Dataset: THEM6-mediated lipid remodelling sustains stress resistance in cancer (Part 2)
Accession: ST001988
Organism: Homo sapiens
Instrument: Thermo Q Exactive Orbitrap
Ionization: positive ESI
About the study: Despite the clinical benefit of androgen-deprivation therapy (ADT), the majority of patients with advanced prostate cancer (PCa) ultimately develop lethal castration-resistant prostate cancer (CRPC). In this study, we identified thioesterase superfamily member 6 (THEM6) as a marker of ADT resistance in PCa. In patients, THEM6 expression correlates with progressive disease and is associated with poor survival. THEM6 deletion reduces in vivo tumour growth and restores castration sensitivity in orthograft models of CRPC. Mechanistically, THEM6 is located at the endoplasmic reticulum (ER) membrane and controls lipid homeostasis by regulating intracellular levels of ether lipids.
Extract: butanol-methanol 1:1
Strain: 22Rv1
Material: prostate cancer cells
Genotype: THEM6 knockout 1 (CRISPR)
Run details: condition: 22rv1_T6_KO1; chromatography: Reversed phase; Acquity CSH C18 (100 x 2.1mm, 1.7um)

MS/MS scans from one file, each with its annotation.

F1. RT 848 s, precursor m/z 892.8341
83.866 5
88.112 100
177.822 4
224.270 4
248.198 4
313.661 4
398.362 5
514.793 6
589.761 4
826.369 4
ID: The ion is C56H110NO6+. Confidence 0.94.
Assigned peaks: 398.362: C24H48NO3+

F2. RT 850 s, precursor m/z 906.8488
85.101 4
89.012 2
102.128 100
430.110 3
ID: The ion is C57H112NO6+. Confidence 0.92.
Assigned peaks: 85.101: C6H13+

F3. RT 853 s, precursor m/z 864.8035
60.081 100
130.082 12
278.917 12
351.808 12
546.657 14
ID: The ion is C54H106NO6+. Confidence 0.91.

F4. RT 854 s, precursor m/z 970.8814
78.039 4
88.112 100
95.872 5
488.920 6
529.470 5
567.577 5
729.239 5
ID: The ion is C62H116NO6+. Likely class: Glycerolipids. Confidence 0.92.

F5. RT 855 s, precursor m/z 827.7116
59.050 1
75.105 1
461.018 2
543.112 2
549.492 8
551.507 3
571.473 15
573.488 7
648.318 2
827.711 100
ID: Best ion formula, uncertain: C51H96NaO6+.
Assigned peaks: 59.050: C3H7O+; 571.473: C35H64NaO4+; 827.711: C51H96NaO6+ (precursor)

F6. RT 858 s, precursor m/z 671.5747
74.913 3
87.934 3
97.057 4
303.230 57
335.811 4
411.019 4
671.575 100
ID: Lipid CE 18:2 (C45H76O2, [M+Na]+); chains and positions are not fixed. Another ion of the same compound would help confirm this. Confidence 0.92.
Assigned peaks: 303.230: C18H32NaO2+; 671.575: C45H76NaO2+ (precursor)

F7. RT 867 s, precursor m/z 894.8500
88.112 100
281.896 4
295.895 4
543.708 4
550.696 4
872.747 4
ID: The ion is C56H112NO6+. Confidence 0.93.

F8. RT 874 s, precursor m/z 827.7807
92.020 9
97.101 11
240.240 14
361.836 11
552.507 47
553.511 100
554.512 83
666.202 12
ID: Not annotated.

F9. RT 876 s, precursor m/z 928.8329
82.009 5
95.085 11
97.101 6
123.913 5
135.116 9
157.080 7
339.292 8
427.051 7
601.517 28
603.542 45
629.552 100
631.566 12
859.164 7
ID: The ion is C59H110NO6+. Likely class: Glycerolipids. Confidence 1.00.
Assigned peaks: 95.085: C7H11+; 97.101: C7H13+; 135.116: C10H15+; 601.517: C39H69O4+; 629.552: C41H73O4+; 631.566: C41H75O4+

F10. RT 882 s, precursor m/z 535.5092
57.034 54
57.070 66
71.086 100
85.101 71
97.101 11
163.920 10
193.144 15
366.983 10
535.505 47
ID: Precursor ion composition C35H67O3+; no structure assigned.
Assigned peaks: 57.034: C3H5O+; 57.070: C4H9+; 71.086: C5H11+; 85.101: C6H13+; 97.101: C7H13+; 535.505: C35H67O3+ (precursor)

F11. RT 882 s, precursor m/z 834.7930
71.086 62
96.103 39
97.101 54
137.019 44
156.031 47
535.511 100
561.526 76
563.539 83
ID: Best ion formula, uncertain: C53H104NO5+.
Assigned peaks: 71.086: C5H11+; 97.101: C7H13+; 535.511: C35H67O3+; 561.526: C37H69O3+; 563.539: C37H71O3+

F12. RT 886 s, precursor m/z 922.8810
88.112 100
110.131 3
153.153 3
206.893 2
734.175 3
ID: The ion is C58H116NO6+. Confidence 0.95.

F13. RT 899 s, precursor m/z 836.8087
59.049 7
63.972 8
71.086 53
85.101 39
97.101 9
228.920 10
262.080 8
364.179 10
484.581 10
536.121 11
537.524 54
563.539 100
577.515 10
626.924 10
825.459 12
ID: Best ion formula, uncertain: C53H106NO5+.
Assigned peaks: 59.049: C3H7O+; 71.086: C5H11+; 85.101: C6H13+; 97.101: C7H13+; 537.524: C35H69O3+; 563.539: C37H71O3+

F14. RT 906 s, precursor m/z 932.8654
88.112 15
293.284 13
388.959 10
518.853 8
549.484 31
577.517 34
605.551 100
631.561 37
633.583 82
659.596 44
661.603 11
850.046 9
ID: The ion is C59H114NO6+. Likely class: Glycerolipids. Confidence 1.00.
Assigned peaks: 293.284: C20H37O+; 605.551: C39H73O4+; 633.583: C41H77O4+; 659.596: C43H79O4+

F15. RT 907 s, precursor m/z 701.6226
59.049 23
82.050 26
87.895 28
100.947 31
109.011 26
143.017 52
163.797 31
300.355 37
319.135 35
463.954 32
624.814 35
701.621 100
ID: Not annotated.

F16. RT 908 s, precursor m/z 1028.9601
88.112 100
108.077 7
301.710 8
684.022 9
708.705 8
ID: The ion is C66H126NO6+. Likely class: Glycerolipids. Confidence 0.91.
Assigned peaks: 708.705: C49H90NO+

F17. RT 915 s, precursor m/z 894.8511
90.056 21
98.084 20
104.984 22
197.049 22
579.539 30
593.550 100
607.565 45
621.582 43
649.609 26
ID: Formula only (level 4): ion C56H112NO6+; adduct uncertain.
Assigned peaks: 593.550: C38H73O4+; 607.565: C39H75O4+; 621.582: C40H77O4+

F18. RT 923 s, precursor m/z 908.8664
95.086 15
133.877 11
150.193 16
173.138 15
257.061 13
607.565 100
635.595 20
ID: Level 3: TG 54:0 | C57H110O6 | [M+NH4]+.
Assigned peaks: 95.086: C7H11+; 607.565: C39H75O4+

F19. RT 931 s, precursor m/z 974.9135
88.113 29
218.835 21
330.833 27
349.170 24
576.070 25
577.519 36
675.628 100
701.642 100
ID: Level 4: C62H120NO6+.
Assigned peaks: 88.113: C5H14N+; 577.519: C37H69O4+; 675.628: C44H83O4+

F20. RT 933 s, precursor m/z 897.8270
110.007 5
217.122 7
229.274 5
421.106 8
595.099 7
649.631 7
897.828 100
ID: Unknown.

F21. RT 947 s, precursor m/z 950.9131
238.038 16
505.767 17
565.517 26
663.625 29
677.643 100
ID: Level 3: TG 57:0 | C60H116O6 | [M+NH4]+. Sum composition; the individual chains are not resolved.
Assigned peaks: 677.643: C44H85O4+

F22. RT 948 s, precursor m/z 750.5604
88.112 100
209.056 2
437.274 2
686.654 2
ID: No confident match or formula.

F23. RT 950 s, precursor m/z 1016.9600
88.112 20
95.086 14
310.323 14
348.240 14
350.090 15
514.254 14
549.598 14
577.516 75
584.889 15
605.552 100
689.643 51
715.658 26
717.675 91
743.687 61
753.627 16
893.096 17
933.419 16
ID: The ion is C65H126NO6+. Likely class: Glycerolipids. Confidence 0.99.
Assigned peaks: 95.086: C7H11+; 605.552: C39H73O4+; 689.643: C45H85O4+; 715.658: C47H87O4+; 717.675: C47H89O4+

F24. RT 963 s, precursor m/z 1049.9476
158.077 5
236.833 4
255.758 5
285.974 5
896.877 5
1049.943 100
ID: Not annotated.

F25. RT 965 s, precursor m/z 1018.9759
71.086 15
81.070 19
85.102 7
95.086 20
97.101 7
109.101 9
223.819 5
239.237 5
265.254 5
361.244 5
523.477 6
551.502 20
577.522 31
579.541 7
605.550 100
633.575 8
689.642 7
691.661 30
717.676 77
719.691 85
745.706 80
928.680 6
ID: triacylglycerol; TG 62:1; C65H124O6; [M+NH4]+. Only the total of carbons and double bonds is known.
Assigned peaks: 71.086: C5H11+; 81.070: C6H9+; 85.102: C6H13+; 95.086: C7H11+; 97.101: C7H13+; 109.101: C8H13+; 239.237: C16H31O+; 265.254: C18H33O+; 577.522: C37H69O4+; 605.550: C39H73O4+; 691.661: C45H87O4+; 717.676: C47H89O4+; 719.691: C47H91O4+; 745.706: C49H93O4+

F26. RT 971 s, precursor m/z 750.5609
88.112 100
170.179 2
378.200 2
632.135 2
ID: Unknown.

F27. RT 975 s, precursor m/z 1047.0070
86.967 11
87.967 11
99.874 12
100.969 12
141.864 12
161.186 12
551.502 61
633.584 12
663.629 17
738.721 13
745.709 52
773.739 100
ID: Likely formula C67H128O6 ([M+NH4]+, ion C67H132NO6+). Confidence 0.92.
Assigned peaks: 633.584: C41H77O4+; 663.629: C43H83O4+; 745.709: C49H93O4+; 773.739: C51H97O4+
